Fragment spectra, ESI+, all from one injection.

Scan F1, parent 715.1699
185.0425 22% [C6H10NaO5+]
186.0451 2%
207.0289 6% [C10H7O5+]
225.0385 2%
369.0798 100% [C14H18NaO10+]
370.0831 15%
371.0845 3%
403.0546 2%
Assignment: Ion C28H36NaO20+, likely [2M+Na]+ of C14H18O10; structure open. This ion alone may not settle the call. (p = 0.92). Retention time: 0.6 min.

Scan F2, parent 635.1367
139.0405 17%
151.0367 4%
181.0747 5%
267.0525 6%
307.0825 6% [C15H15O7+]
327.0450 6%
329.0644 100% [C15H14NaO7+]
330.0694 14%
347.0731 10%
381.0485 8% [C16H13O11+]
393.0516 4%
Assignment: The ion is C30H28NaO14+. Class: Flavonoids. (p = 1.00). Retention time: 0.7 min.

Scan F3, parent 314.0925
97.0296 12% [C5H5O2+]
119.0363 1% [C5H3N4+]
136.0625 100% [C5H6N5+ protonated adenine]
137.0639 7%
148.0613 1%
164.0569 14% [C6H6N5O+]
165.0560 2%
178.0732 4% [C7H8N5O+]
Assignment: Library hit: 5'-Deoxy-5'-(methylsulfinyl)adenosine; C11H15N5O4S; [M+H]+; CS(=O)CC1OC(n2cnc3c(N)ncnc32)C(O)C1O. Retention time: 0.3 min.

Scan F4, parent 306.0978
94.0675 4%
122.0617 8%
123.0462 4%
124.0772 4%
132.0837 5%
133.0257 4%
135.0458 4%
138.0558 38% [C7H8NO2+]
139.0402 70% [C7H7O3+]
140.0444 5%
150.0556 12% [C8H8NO2+]
151.0383 7%
153.0165 8%
162.0529 7%
163.0384 9%
168.0659 100% [C8H10NO3+]
169.0696 10%
177.0550 4% [C10H9O3+]
306.0986 42% [precursor]
Assignment: Ion C15H16NO6+, likely [M+H]+ of C15H15NO6; structure open. (p = 0.96). Retention time: 0.5 min.
Possible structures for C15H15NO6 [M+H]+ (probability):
- Nc1c(O)cc(C2Oc3cc(O)cc(O)c3CC2O)cc1O: 0.15
- Nc1cc(C2Oc3cc(O)cc(O)c3CC2O)cc(O)c1O (in silico): 0.04
- not listed: 0.81

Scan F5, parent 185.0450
80.0269 3%
81.0341 21% [C5H5O+]
95.0478 5%
97.0299 13%
105.0466 4%
107.0128 39%
108.0216 15%
109.0295 24% [C6H5O2+ (C2H4O3 lost)]
111.0450 4% [C6H7O2+ (C2H2O3 lost)]
124.0136 4%
125.0240 7% [C6H5O3+ (C2H4O2 lost)]
126.0320 100% [C6H6O3+•]
127.0352 7%
139.0415 4%
152.0134 7%
153.0197 8% [C7H5O4+ (CH4O lost)]
157.0496 8%
167.0348 13% [C8H7O4+ (H2O lost)]
Assignment: C8H8O5, [M+H]+: 4-O-methylgallic acid or an isomer (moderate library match). c1(C(=O)O)cc(O)c(OC)c(O)c1 Possibly an in-source product of F1. Retention time: 0.6 min.

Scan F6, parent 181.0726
67.0300 2% [C3H3N2+]
69.0475 2%
83.0614 6% [C4H7N2+ (C3H2N2O2 lost)]
85.0418 2%
94.0403 1%
96.0572 1%
108.0566 10% [C5H6N3+ (C2H3NO2 lost)]
109.0410 4% [C5H5N2O+ (C2H4N2O lost)]
110.0721 27% [C5H8N3+ (C2HNO2 lost)]
111.0567 1%
111.0743 1%
113.0354 13% [C4H5N2O2+ (C3H4N2 lost)]
122.0591 14% [C5H6N4+•]
123.0429 17% [C5H5N3O+•]
135.0670 8% [C6H7N4+ (CH2O2 lost)]
137.0831 8% [C6H9N4+ (CO2 lost)]
138.0667 100% [C6H8N3O+ (HNCO lost)]
139.0692 5%
148.0402 3%
149.0464 1%
163.0621 18% [C7H7N4O+ (H2O lost)]
164.0634 2%
181.0726 49% [precursor]
Assignment: [M+H]+, C7H8N4O2, Cn1cnc2c1c(=O)[nH]c(=O)n2C, Theobromine [level 2]. Retention time: 0.7 min.

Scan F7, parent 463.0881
118.0881 3%
139.0397 100% [C7H7O3+]
140.0428 3%
153.0177 14%
163.0395 3%
177.0185 30% [C9H5O4+]
178.0261 4%
179.0368 3%
191.0414 3%
203.0316 4%
205.0155 2%
205.0479 3%
217.0517 5%
219.0263 9%
233.0432 4%
245.0458 3%
261.0440 3%
279.0520 3%
315.0515 8% [C16H11O7+]
327.0517 8% [C17H11O7+]
329.0666 3%
333.0615 7% [C16H13O8+]
334.0699 4%
355.0462 4% [C18H11O8+]
357.0608 7% [C18H13O8+]
371.0713 6%
417.0827 7% [C20H17O10+ (CH2O2 lost)]
418.0818 4%
445.0821 4%
463.0863 6% [precursor]
Assignment: The ion is C21H19O12+. (p = 0.99). Retention time: 0.4 min.

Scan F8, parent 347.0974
109.0294 28% [C6H5O2+]
123.0458 10%
126.0326 81% [C6H6O3+•]
127.0388 9%
135.0087 9%
139.0399 34% [C7H7O3+]
140.0458 7%
141.0552 89% [C7H9O3+]
142.0580 10%
153.0180 19% [C7H5O4+]
159.0636 6%
167.0339 68% [C8H7O4+]
167.0680 6%
168.0369 7%
179.0037 6%
185.0452 100% [C8H9O5+]
186.0473 8%
215.0225 5%
273.0565 8%
277.0223 10%
Assignment: The ion is C14H19O10+. (p = 0.99). Retention time: 0.7 min.

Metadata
Source given for the study: food metagenome
Acquired on: maXis
This injection: material: Orchid Oolong; setting: food; method: C18 RP-UHPLC, positive mode, Bruker maXis Impact; extract: ethanol; food type: Tea_oolong
Data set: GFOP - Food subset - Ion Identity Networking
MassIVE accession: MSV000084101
